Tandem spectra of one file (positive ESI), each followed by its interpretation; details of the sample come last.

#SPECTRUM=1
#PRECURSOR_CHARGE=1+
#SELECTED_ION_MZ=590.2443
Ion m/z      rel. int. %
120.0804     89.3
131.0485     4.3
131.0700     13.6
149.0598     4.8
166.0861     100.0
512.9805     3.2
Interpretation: Likely formula C26H39NO14 ([M+H]+, ion C26H40NO14+). Estimated probability 0.96. Eluted at 2.2 min.
Annotated peaks: m/z 120.0804 C8H10N+; m/z 131.0485 C9H7O+; m/z 131.0700 C6H11O3+; m/z 149.0598 C9H9O2+; m/z 166.0861 C9H12NO2+

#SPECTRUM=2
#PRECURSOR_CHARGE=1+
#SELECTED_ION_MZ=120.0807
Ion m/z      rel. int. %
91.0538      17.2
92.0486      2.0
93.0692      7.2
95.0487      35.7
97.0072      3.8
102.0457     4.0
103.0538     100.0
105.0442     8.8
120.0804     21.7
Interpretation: Composition C8H10N+; not identified further. Estimated probability 1.00. Co-elutes with scan 1, which gives this ion as a fragment: possibly formed in the source. Eluted at 2.2 min.
Annotated peaks: m/z 91.0538 C7H7+ (loss of CH3N); m/z 93.0692 C7H9+ (loss of HCN); m/z 103.0538 C8H7+ (loss of NH3); m/z 120.0804 C8H10N+ precursor

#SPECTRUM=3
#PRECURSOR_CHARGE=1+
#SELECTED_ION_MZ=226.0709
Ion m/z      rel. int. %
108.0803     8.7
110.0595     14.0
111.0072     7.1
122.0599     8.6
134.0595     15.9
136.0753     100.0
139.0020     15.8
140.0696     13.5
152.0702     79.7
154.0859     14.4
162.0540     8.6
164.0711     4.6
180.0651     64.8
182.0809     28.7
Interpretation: Likely formula C10H11NO5 ([M+H]+, ion C10H12NO5+). Estimated probability 0.90. Eluted at 2.2 min.
Annotated peaks: m/z 108.0803 C7H10N+; m/z 110.0595 C6H8NO+; m/z 111.0072 C5H3O3+; m/z 122.0599 C7H8NO+; m/z 134.0595 C8H8NO+ (loss of C2H4O4); m/z 136.0753 C8H10NO+ (loss of C2H2O4); m/z 140.0696 C7H10NO2+ (loss of C3H2O3); m/z 152.0702 C8H10NO2+ (loss of C2H2O3); m/z 154.0859 C8H12NO2+ (loss of C2O3); m/z 162.0540 C9H8NO2+ (loss of CH2O2 + H2O); m/z 180.0651 C9H10NO3+ (loss of CH2O2); m/z 182.0809 C9H12NO3+ (loss of CO2)

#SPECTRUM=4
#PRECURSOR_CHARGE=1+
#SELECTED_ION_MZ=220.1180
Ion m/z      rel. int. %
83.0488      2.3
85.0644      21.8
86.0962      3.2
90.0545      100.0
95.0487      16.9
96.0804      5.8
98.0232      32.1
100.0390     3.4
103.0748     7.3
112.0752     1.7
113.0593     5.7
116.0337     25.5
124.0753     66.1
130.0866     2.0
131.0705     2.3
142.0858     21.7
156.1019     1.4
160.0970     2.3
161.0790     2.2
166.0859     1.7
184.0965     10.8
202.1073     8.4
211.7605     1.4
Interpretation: Neutral formula C9H17NO5 ([M+H]+); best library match pantothenic acid, SMILES CC(C)(CO)C(O)C(=O)NCCC(=O)O. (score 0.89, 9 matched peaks). Eluted at 2.2 min.
Annotated peaks: m/z 85.0644 C5H9O+; m/z 90.0545 C3H8NO2+; m/z 95.0487 C6H7O+; m/z 98.0232 C4H4NO2+; m/z 116.0337 C4H6NO3+; m/z 124.0753 C7H10NO+ (loss of C2H8O4); m/z 142.0858 C7H12NO2+ (loss of C2H6O3); m/z 184.0965 C9H14NO3+ (loss of 2 H2O); m/z 202.1073 C9H16NO4+ (loss of H2O)

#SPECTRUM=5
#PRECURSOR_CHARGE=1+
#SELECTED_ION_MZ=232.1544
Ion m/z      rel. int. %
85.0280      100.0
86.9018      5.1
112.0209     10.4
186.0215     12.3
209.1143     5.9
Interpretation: Composition C11H22NO4+; not identified further. Estimated probability 1.00. Eluted at 2.2 min.
Annotated peaks: m/z 85.0280 C4H5O2+

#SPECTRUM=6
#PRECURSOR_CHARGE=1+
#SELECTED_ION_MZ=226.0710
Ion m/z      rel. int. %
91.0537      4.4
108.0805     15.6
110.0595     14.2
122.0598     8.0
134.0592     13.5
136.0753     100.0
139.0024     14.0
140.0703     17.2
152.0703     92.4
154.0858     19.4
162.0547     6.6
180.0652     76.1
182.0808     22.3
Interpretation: Likely formula C10H11NO5 ([M+H]+, ion C10H12NO5+). Estimated probability 0.90. Eluted at 2.2 min.
Annotated peaks: m/z 91.0537 C7H7+; m/z 108.0805 C7H10N+; m/z 110.0595 C6H8NO+; m/z 122.0598 C7H8NO+; m/z 134.0592 C8H8NO+ (loss of C2H4O4); m/z 136.0753 C8H10NO+ (loss of C2H2O4); m/z 140.0703 C7H10NO2+ (loss of C3H2O3); m/z 152.0703 C8H10NO2+ (loss of C2H2O3); m/z 154.0858 C8H12NO2+ (loss of C2O3); m/z 162.0547 C9H8NO2+ (loss of CH2O2 + H2O); m/z 180.0652 C9H10NO3+ (loss of CH2O2); m/z 182.0808 C9H12NO3+ (loss of CO2)

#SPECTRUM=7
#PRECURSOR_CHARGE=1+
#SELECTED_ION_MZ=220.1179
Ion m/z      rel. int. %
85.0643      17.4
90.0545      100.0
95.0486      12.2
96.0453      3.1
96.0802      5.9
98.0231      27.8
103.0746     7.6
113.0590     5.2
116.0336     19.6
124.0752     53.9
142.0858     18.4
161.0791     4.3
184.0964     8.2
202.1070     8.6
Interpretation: Likely formula C9H17NO5 ([M+H]+, ion C9H18NO5+). Estimated probability 0.96. Eluted at 2.3 min.
Annotated peaks: m/z 85.0643 C5H9O+; m/z 90.0545 C3H8NO2+; m/z 95.0486 C6H7O+; m/z 96.0802 C6H10N+; m/z 98.0231 C4H4NO2+; m/z 103.0746 C5H11O2+; m/z 113.0590 C6H9O2+; m/z 116.0336 C4H6NO3+; m/z 124.0752 C7H10NO+ (loss of C2H8O4); m/z 142.0858 C7H12NO2+ (loss of C2H6O3); m/z 184.0964 C9H14NO3+ (loss of 2 H2O); m/z 202.1070 C9H16NO4+ (loss of H2O)
Ranked candidates for C9H17NO5 [M+H]+: pantothenic acid, CC(C)(CO)C(O)C(=O)NCCC(=O)O 0.42; not listed 0.58

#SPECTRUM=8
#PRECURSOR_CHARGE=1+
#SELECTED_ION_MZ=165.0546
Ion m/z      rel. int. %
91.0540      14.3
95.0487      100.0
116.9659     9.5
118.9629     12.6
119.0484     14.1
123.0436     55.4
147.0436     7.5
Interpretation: Composition C9H9O3+; not identified further. Estimated probability 1.00. Eluted at 2.4 min.
Annotated peaks: m/z 91.0540 C7H7+ (loss of C2H2O3); m/z 95.0487 C6H7O+ (loss of C3H2O2); m/z 119.0484 C8H7O+ (loss of CH2O2); m/z 123.0436 C7H7O2+ (loss of C2H2O); m/z 147.0436 C9H7O2+ (loss of H2O)

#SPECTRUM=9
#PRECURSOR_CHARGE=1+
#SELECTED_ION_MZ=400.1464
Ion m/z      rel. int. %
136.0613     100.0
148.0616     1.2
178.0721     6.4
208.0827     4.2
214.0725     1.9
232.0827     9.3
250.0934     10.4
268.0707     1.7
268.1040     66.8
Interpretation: Likely formula C15H21N5O8 ([M+H]+, ion C15H22N5O8+). Estimated probability 0.99. Eluted at 2.7 min.
Annotated peaks: m/z 136.0613 C5H6N5+; m/z 178.0721 C7H8N5O+; m/z 208.0827 C8H10N5O2+; m/z 232.0827 C10H10N5O2+; m/z 250.0934 C10H12N5O3+; m/z 268.1040 C10H14N5O4+
Ranked candidates for C15H21N5O8 [M+H]+: OCC1OC(Nc2ncnc3c2ncn3C2OC(CO)C(O)C2O)C(O)C1O 0.15; Nc1ncnc2c1ncn2C1OC(COC2OC(CO)C(O)C2O)C(O)C1O 0.04; not listed 0.81

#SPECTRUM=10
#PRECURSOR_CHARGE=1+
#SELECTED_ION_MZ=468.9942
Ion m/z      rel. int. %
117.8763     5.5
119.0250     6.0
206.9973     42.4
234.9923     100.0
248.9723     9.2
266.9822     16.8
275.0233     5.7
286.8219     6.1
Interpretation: Unknown. Eluted at 2.7 min.

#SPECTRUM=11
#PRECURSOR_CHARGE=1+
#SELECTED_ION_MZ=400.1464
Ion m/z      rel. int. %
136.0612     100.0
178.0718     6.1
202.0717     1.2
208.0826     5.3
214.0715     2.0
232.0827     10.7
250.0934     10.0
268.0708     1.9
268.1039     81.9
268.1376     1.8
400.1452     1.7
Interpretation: Likely formula C15H21N5O8 ([M+H]+, ion C15H22N5O8+). Estimated probability 0.99. Eluted at 2.8 min.
Annotated peaks: m/z 136.0612 C5H6N5+; m/z 178.0718 C7H8N5O+; m/z 208.0826 C8H10N5O2+; m/z 232.0827 C10H10N5O2+; m/z 250.0934 C10H12N5O3+; m/z 268.1039 C10H14N5O4+; m/z 400.1452 C15H22N5O8+ precursor
Ranked candidates for C15H21N5O8 [M+H]+: OCC1OC(Nc2ncnc3c2ncn3C2OC(CO)C(O)C2O)C(O)C1O 0.15; Nc1ncnc2c1ncn2C1OC(COC2OC(CO)C(O)C2O)C(O)C1O 0.04; not listed 0.81

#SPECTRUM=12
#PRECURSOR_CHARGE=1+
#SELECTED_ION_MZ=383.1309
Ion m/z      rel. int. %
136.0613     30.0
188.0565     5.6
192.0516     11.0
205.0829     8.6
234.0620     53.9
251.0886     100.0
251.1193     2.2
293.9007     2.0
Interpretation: Likely formula C14H18N6O7 ([M+H]+, ion C14H19N6O7+). Estimated probability 0.99. Eluted at 2.8 min.
Annotated peaks: m/z 136.0613 C5H6N5+; m/z 188.0565 C8H6N5O+; m/z 192.0516 C7H6N5O2+; m/z 205.0829 C8H9N6O+; m/z 234.0620 C9H8N5O3+; m/z 251.0886 C9H11N6O3+
Ranked candidates for C14H18N6O7 [M+H]+: NC(=O)CC(Nc1ncnc2c1ncn2C1OC(CO)C(O)C1O)C(=O)O (in silico) 0.20; NC(CC(=O)O)C(=O)Nc1ncnc2c1ncn2C1OC(CO)C(O)C1O 0.05; not listed 0.75

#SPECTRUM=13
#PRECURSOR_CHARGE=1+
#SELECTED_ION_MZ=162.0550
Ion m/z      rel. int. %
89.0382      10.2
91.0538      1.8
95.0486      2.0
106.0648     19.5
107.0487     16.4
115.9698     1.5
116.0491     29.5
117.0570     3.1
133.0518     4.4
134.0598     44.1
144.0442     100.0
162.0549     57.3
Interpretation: Composition C9H8NO2+; not identified further. Estimated probability 1.00. Eluted at 2.8 min.
Annotated peaks: m/z 89.0382 C7H5+ (loss of C2H3NO2); m/z 106.0648 C7H8N+ (loss of C2O2); m/z 107.0487 C7H7O+ (loss of C2HNO); m/z 116.0491 C8H6N+ (loss of CH2O2); m/z 134.0598 C8H8NO+ (loss of CO); m/z 144.0442 C9H6NO+ (loss of H2O); m/z 162.0549 C9H8NO2+ precursor

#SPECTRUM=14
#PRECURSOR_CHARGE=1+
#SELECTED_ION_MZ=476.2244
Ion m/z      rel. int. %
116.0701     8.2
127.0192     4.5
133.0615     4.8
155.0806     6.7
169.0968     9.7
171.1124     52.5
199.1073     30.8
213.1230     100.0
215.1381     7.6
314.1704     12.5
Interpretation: Likely formula C20H33N3O10 ([M+H]+, ion C20H34N3O10+). Estimated probability 0.99. Eluted at 2.8 min.
Annotated peaks: m/z 116.0701 C5H10NO2+; m/z 155.0806 C7H11N2O2+; m/z 169.0968 C8H13N2O2+; m/z 171.1124 C8H15N2O2+; m/z 199.1073 C9H15N2O3+; m/z 213.1230 C10H17N2O3+; m/z 215.1381 C10H19N2O3+; m/z 314.1704 C14H24N3O5+
Ranked candidates for C20H33N3O10 [M+H]+: CC(OC1OC(CO)C(O)C(O)C1O)C(N)C(=O)N1CCCC1C(=O)N1CCCC1C(=O)O (in silico) 0.16; not listed 0.84

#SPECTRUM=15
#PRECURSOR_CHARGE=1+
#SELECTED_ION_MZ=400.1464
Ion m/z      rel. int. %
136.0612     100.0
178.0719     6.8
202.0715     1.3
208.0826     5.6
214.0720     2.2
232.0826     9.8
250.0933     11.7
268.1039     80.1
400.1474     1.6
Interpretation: Likely formula C15H21N5O8 ([M+H]+, ion C15H22N5O8+). Estimated probability 0.99. Eluted at 2.9 min.
Annotated peaks: m/z 136.0612 C5H6N5+; m/z 178.0719 C7H8N5O+; m/z 208.0826 C8H10N5O2+; m/z 232.0826 C10H10N5O2+; m/z 250.0933 C10H12N5O3+; m/z 268.1039 C10H14N5O4+; m/z 400.1474 C15H22N5O8+ precursor
Ranked candidates for C15H21N5O8 [M+H]+: OCC1OC(Nc2ncnc3c2ncn3C2OC(CO)C(O)C2O)C(O)C1O 0.15; Nc1ncnc2c1ncn2C1OC(COC2OC(CO)C(O)C2O)C(O)C1O 0.04; not listed 0.81

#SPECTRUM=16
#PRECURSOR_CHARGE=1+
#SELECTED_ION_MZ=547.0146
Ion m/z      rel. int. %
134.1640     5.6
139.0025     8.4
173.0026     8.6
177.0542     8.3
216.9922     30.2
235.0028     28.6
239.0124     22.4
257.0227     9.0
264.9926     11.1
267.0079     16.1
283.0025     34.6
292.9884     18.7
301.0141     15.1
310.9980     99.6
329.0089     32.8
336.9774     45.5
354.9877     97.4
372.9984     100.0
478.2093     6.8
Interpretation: No annotation. Eluted at 2.9 min.

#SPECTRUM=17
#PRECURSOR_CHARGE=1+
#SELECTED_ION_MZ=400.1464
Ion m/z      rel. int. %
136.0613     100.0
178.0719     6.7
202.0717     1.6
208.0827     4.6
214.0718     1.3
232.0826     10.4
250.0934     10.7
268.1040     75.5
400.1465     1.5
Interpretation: Likely formula C15H21N5O8 ([M+H]+, ion C15H22N5O8+). Estimated probability 0.99. Eluted at 2.9 min.
Annotated peaks: m/z 136.0613 C5H6N5+; m/z 178.0719 C7H8N5O+; m/z 208.0827 C8H10N5O2+; m/z 232.0826 C10H10N5O2+; m/z 250.0934 C10H12N5O3+; m/z 268.1040 C10H14N5O4+; m/z 400.1465 C15H22N5O8+ precursor
Ranked candidates for C15H21N5O8 [M+H]+: OCC1OC(Nc2ncnc3c2ncn3C2OC(CO)C(O)C2O)C(O)C1O 0.15; Nc1ncnc2c1ncn2C1OC(COC2OC(CO)C(O)C2O)C(O)C1O 0.04; not listed 0.81

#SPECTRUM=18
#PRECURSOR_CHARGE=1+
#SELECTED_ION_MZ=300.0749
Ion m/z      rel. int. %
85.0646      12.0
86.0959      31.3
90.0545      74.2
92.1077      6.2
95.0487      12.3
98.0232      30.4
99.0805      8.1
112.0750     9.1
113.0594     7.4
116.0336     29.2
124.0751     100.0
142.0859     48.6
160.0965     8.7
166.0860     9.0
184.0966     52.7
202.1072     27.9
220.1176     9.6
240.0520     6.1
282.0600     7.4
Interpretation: Likely formula C9H17NO8S ([M+H]+, ion C9H18NO8S+). Estimated probability 0.99. Eluted at 3.0 min.
Annotated peaks: m/z 85.0646 C5H9O+; m/z 86.0959 C5H12N+; m/z 90.0545 C3H8NO2+; m/z 95.0487 C6H7O+; m/z 98.0232 C4H4NO2+; m/z 99.0805 C6H11O+; m/z 112.0750 C6H10NO+; m/z 113.0594 C6H9O2+; m/z 116.0336 C4H6NO3+; m/z 124.0751 C7H10NO+; m/z 142.0859 C7H12NO2+; m/z 160.0965 C7H14NO3+; m/z 202.1072 C9H16NO4+ (loss of H2O4S); m/z 220.1176 C9H18NO5+ (loss of SO3); m/z 240.0520 C7H14NO6S+ (loss of C2H4O2)
Ranked candidates for C9H17NO8S [M+H]+: CC(C)(COS(=O)(=O)O)C(O)C(=O)NCCC(=O)O (in silico) 0.14; CC(C)(CO)C(OS(=O)(=O)O)C(=O)NCCC(=O)O (in silico) 0.04; CC(C)(CO)C(O)C(=O)NCCC(=O)OS(=O)(=O)O 0.03; not listed 0.79

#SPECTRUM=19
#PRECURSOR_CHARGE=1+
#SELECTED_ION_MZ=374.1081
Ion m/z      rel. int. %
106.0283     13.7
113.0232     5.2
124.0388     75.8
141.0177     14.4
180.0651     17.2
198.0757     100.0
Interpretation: Composition C15H20NO10+; not identified further. Class: Organooxygen compounds. Estimated probability 1.00. Eluted at 3.0 min.
Annotated peaks: m/z 106.0283 C6H4NO+; m/z 113.0232 C5H5O3+; m/z 124.0388 C6H6NO2+; m/z 141.0177 C6H5O4+; m/z 180.0651 C9H10NO3+; m/z 198.0757 C9H12NO4+

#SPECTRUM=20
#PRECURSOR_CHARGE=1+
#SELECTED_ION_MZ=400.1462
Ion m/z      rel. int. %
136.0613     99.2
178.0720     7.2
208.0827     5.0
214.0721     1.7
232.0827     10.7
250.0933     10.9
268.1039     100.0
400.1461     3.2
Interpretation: Likely formula C15H21N5O8 ([M+H]+, ion C15H22N5O8+). Estimated probability 0.99. Eluted at 3.0 min.
Annotated peaks: m/z 136.0613 C5H6N5+; m/z 178.0720 C7H8N5O+; m/z 208.0827 C8H10N5O2+; m/z 232.0827 C10H10N5O2+; m/z 250.0933 C10H12N5O3+; m/z 268.1039 C10H14N5O4+; m/z 400.1461 C15H22N5O8+ precursor
Ranked candidates for C15H21N5O8 [M+H]+: OCC1OC(Nc2ncnc3c2ncn3C2OC(CO)C(O)C2O)C(O)C1O 0.15; Nc1ncnc2c1ncn2C1OC(COC2OC(CO)C(O)C2O)C(O)C1O 0.04; not listed 0.81

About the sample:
Organism: Sorghum bicolor
Acquired on: Orbitrap Fusion
Study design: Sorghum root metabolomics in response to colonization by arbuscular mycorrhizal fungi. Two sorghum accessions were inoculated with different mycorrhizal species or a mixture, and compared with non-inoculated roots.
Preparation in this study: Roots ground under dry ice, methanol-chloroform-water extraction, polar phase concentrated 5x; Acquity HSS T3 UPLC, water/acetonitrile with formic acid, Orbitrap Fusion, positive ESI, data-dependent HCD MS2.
Run details: strain: accession PI56; material: root; method: HSS T3 reversed-phase LC, positive ESI, Orbitrap Fusion
Title: Sorghum Root Metabolomics
